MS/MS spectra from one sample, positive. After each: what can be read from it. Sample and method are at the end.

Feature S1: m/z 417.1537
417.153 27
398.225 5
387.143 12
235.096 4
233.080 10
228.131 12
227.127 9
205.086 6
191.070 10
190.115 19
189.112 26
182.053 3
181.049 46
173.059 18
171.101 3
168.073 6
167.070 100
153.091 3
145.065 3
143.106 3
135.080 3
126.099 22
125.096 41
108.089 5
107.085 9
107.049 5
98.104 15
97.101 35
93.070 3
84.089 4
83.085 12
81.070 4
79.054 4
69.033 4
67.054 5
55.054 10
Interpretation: Best ion formula, uncertain: C22H25O8+. (p = 0.87). RT 4.8 min.
Assigned peaks: 55.054: C4H7+ | 67.054: C5H7+ | 69.033: C4H5O+ | 79.054: C6H7+ | 83.085: C6H11+ | 97.101: C7H13+ | 107.049: C7H7O+ | 107.085: C8H11+ | 125.096: C8H13O+ | 167.070: C9H11O3+ | 173.059: C11H9O2+ | 181.049: C9H9O4+ | 189.112: C9H17O4+ | 191.070: C11H11O3+ | 205.086: C12H13O3+ | 227.127: C12H19O4+ | 233.080: C13H13O4+ | 235.096: C13H15O4+ | 387.143: C21H23O7+ | 417.153: precursor

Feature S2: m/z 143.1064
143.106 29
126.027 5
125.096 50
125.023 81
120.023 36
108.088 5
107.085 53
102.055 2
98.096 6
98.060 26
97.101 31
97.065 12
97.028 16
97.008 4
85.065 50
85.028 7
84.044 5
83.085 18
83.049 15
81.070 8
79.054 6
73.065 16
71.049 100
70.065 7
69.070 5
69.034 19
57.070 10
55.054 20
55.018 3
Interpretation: The ion is C8H15O2+. (p = 1.00). RT 4.7 min.
Assigned peaks: 55.054: C4H7+ | 57.070: C4H9+ | 69.034: C4H5O+ | 69.070: C5H9+ | 71.049: C4H7O+ | 73.065: C4H9O+ | 79.054: C6H7+ | 81.070: C6H9+ | 83.049: C5H7O+ | 83.085: C6H11+ | 85.028: C4H5O2+ | 85.065: C5H9O+ | 97.065: C6H9O+ | 97.101: C7H13+ | 107.085: C8H11+ | 125.096: C8H13O+ | 143.106: precursor

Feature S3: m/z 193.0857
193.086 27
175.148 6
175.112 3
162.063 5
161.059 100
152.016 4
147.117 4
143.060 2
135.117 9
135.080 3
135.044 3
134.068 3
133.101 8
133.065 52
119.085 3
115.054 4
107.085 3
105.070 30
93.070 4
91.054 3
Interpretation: The ion is C11H13O3+. (p = 1.00). RT 4.8 min.
Assigned peaks: 105.070: C8H9+ | 133.065: C9H9O+ | 161.059: C10H9O2+ | 193.086: precursor

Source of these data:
Source given for the study: built environment
Mass spectrometer: Q Exactive
Preparation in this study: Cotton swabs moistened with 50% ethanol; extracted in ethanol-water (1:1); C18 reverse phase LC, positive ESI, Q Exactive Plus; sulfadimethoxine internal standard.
Extract: 50% ethanol
Surface location: door_handle_labOrOffice
Setting: office building
Method: C18 positive ESI Q Exactive Plus
Dataset: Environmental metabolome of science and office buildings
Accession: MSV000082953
